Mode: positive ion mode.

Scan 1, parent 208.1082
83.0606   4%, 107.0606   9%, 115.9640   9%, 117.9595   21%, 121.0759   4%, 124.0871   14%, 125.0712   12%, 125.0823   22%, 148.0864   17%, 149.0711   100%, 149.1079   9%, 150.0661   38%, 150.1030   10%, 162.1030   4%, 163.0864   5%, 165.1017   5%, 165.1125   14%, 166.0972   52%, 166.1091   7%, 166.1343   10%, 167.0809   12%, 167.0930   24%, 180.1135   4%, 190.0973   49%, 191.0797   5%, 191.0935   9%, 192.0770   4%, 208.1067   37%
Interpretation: Ion C10H14N3O2+, likely [M+H]+ of C10H13N3O2; structure open. Estimated probability 0.81. tR 11.7 min.
Peak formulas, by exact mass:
107.0606 C6H7N2+
124.0871 C6H10N3+
125.0712 C6H9N2O+
148.0864 C8H10N3+
149.0711 C8H9N2O+
149.1079 C9H13N2+
150.0661 C7H8N3O+
150.1030 C8H12N3+
162.1030 C9H12N3+
163.0864 C9H11N2O+
165.1017 C9H13N2O+
166.0972 C8H12N3O+
167.0809 C8H11N2O2+
190.0973 C10H12N3O+
192.0770 C9H10N3O2+
208.1067 C10H14N3O2+ precursor

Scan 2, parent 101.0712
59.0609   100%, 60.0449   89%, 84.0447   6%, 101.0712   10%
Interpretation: Ion formula C4H9N2O+; adduct and structure open. Estimated probability 1.00. tR 9.3 min.
Peak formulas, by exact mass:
59.0609 C2H7N2+
60.0449 C2H6NO+
84.0447 C4H6NO+
101.0712 C4H9N2O+ precursor

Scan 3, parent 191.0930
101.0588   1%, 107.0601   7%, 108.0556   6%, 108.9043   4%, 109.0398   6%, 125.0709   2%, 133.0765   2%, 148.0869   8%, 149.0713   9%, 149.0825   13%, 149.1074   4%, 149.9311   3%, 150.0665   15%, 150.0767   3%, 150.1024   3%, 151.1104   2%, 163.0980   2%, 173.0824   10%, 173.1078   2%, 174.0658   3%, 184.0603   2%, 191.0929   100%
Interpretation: Ion formula C9H11N4O+; adduct and structure open. Estimated probability 1.00. tR 11.7 min.
Peak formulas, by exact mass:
107.0601 C6H7N2+
108.0556 C5H6N3+
109.0398 C5H5N2O+
125.0709 C6H9N2O+
133.0765 C8H9N2+
148.0869 C8H10N3+
149.0713 C8H9N2O+
149.0825 C7H9N4+
150.0665 C7H8N3O+
163.0980 C8H11N4+
173.0824 C9H9N4+
174.0658 C9H8N3O+
191.0929 C9H11N4O+ precursor

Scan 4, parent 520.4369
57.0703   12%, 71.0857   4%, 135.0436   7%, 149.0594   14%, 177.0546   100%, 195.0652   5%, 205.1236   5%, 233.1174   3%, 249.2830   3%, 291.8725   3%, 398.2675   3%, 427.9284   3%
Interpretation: Ion C32H58NO4+, likely [M+NH4]+ of C32H54O4; structure open. Estimated probability 0.97. tR 10.1 min.
Peak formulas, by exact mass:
57.0703 C4H9+
135.0436 C8H7O2+
149.0594 C9H9O2+
177.0546 C10H9O3+
195.0652 C10H11O4+

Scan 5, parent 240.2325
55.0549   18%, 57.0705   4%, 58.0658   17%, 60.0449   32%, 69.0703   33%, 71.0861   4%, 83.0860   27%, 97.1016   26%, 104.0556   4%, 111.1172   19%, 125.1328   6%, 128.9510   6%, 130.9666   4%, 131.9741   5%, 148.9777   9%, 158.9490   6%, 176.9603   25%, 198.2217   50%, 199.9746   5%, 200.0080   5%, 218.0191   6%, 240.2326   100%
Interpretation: Ion formula C15H30NO+; adduct and structure open. Estimated probability 1.00. tR 11.8 min.
Peak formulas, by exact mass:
55.0549 C4H7+
57.0705 C4H9+
58.0658 C3H8N+
60.0449 C2H6NO+
69.0703 C5H9+
71.0861 C5H11+
83.0860 C6H11+
97.1016 C7H13+
111.1172 C8H15+
125.1328 C9H17+
198.2217 C13H28N+
240.2326 C15H30NO+ precursor

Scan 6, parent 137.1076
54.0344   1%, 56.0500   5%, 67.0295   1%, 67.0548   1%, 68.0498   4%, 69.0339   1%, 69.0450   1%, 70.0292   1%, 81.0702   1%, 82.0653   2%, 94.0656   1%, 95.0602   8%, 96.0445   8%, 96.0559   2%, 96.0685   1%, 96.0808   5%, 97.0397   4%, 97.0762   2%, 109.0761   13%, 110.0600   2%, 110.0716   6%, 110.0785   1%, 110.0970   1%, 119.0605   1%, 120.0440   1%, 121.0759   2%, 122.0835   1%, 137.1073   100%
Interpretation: Ion formula C8H13N2+; adduct and structure open. Estimated probability 0.98. tR 11.7 min.
Peak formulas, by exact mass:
54.0344 C3H4N+
56.0500 C3H6N+
67.0295 C3H3N2+
67.0548 C5H7+
68.0498 C4H6N+
69.0450 C3H5N2+
81.0702 C6H9+
82.0653 C5H8N+
94.0656 C6H8N+
95.0602 C5H7N2+
96.0808 C6H10N+
97.0762 C5H9N2+
109.0761 C6H9N2+
110.0970 C7H12N+
121.0759 C7H9N2+
122.0835 C7H10N2+•
137.1073 C8H13N2+ precursor

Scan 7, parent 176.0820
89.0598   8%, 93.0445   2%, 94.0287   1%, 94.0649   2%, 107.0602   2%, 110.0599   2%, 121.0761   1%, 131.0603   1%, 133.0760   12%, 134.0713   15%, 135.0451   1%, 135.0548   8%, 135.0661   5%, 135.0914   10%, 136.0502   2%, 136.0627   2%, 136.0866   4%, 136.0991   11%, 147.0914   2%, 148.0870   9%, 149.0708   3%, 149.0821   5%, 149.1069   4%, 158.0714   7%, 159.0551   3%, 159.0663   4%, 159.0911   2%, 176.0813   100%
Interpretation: Ion formula C9H10N3O+; adduct and structure open. Estimated probability 0.99. tR 11.7 min.
Peak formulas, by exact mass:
93.0445 C5H5N2+
94.0287 C5H4NO+
94.0649 C6H8N+
107.0602 C6H7N2+
110.0599 C6H8NO+
121.0761 C7H9N2+
131.0603 C8H7N2+
133.0760 C8H9N2+
134.0713 C7H8N3+
135.0548 C7H7N2O+
136.0502 C6H6N3O+
136.0627 C7H8N2O+•
148.0870 C8H10N3+
149.0708 C8H9N2O+
158.0714 C9H8N3+
159.0551 C9H7N2O+
176.0813 C9H10N3O+ precursor

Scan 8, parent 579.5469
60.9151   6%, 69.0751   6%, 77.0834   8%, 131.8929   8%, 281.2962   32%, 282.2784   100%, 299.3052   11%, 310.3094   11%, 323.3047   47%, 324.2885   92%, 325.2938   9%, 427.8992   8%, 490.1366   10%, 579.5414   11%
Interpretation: Ion C36H71N2O3+, likely [M+H]+ of C36H70N2O3; structure open. Estimated probability 0.95. tR 9.7 min.
Peak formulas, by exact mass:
281.2962 C18H37N2+
282.2784 C18H36NO+
299.3052 C18H39N2O+
310.3094 C20H40NO+
323.3047 C20H39N2O+
579.5414 C36H71N2O3+ precursor
Chance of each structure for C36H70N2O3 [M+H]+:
CCCCCCCCCCCCCCCC(=O)NCCN(C(C)=O)C(=O)CCCCCCCCCCCCCCC (in silico) (0.22)
none of these (0.78)

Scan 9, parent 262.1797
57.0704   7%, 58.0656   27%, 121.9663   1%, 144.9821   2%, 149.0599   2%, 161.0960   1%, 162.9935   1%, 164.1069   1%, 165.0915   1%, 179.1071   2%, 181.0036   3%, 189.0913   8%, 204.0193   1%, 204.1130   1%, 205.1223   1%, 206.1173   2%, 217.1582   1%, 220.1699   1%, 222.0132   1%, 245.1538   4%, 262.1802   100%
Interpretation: Ion formula C16H24NO2+; adduct and structure open. Estimated probability 1.00. tR 11.8 min.
Peak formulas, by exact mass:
57.0704 C4H9+
58.0656 C3H8N+
149.0599 C9H9O2+
161.0960 C11H13O+
164.1069 C10H14NO+
165.0915 C10H13O2+
179.1071 C11H15O2+
189.0913 C12H13O2+
205.1223 C13H17O2+
206.1173 C12H16NO2+
220.1699 C14H22NO+
245.1538 C16H21O2+
262.1802 C16H24NO2+ precursor

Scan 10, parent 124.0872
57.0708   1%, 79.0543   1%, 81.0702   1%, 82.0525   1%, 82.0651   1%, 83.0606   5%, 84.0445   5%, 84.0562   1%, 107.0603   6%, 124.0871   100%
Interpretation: Ion formula C6H10N3+; adduct and structure open. Class: Diazines. Estimated probability 1.00. tR 11.4 min.
Peak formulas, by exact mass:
57.0708 C4H9+
82.0651 C5H8N+
83.0606 C4H7N2+
84.0562 C3H6N3+
107.0603 C6H7N2+
124.0871 C6H10N3+ precursor

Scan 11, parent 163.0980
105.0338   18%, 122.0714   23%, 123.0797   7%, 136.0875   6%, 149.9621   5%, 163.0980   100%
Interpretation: Ion formula C8H11N4+; adduct and structure open. Estimated probability 1.00. tR 11.6 min.
Peak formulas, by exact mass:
122.0714 C6H8N3+
123.0797 C6H9N3+•
136.0875 C7H10N3+
163.0980 C8H11N4+ precursor

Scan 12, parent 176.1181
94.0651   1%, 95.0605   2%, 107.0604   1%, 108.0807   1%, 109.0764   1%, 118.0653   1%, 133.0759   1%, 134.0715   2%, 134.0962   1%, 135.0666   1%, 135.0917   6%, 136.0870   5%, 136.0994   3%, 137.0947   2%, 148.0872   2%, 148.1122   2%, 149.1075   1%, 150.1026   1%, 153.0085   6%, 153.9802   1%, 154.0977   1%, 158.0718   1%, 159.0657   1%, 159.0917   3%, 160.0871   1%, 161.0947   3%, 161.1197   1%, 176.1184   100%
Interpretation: Ion formula C10H14N3+; adduct and structure open. Estimated probability 0.99. tR 11.8 min.
Peak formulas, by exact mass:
94.0651 C6H8N+
95.0605 C5H7N2+
107.0604 C6H7N2+
108.0807 C7H10N+
109.0764 C6H9N2+
118.0653 C8H8N+
133.0759 C8H9N2+
134.0715 C7H8N3+
134.0962 C9H12N+
135.0917 C8H11N2+
136.0870 C7H10N3+
136.0994 C8H12N2+•
137.0947 C7H11N3+•
148.0872 C8H10N3+
149.1075 C9H13N2+
150.1026 C8H12N3+
159.0917 C10H11N2+
160.0871 C9H10N3+
161.0947 C9H11N3+•
176.1184 C10H14N3+ precursor

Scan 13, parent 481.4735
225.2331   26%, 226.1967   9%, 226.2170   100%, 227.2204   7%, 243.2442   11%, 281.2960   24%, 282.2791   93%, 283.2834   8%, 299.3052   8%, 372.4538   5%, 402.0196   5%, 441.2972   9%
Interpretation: Ion C30H61N2O2+, likely [M+H]+ of C30H60N2O2; structure open. Estimated probability 0.96. tR 9.8 min.
Peak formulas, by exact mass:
225.2331 C14H29N2+
226.2170 C14H28NO+
243.2442 C14H31N2O+
281.2960 C18H37N2+
282.2791 C18H36NO+
299.3052 C18H39N2O+
Chance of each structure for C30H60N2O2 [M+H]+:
CCCCCCCCCCCCCCCC(=O)NCCNC(=O)CCCCCCCCCCC (in silico) (0.18)
none of these (0.82)

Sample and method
Mass spectrometer: Q Exactive
Method: C18 reversed-phase UHPLC, Q Exactive, LC-MS/MS
Run type: standard
Material: Sigma chemical standard mixture
Study: ONR - Primary - Standards
Tags: metabolomics, ONR, SEED, Standards
MassIVE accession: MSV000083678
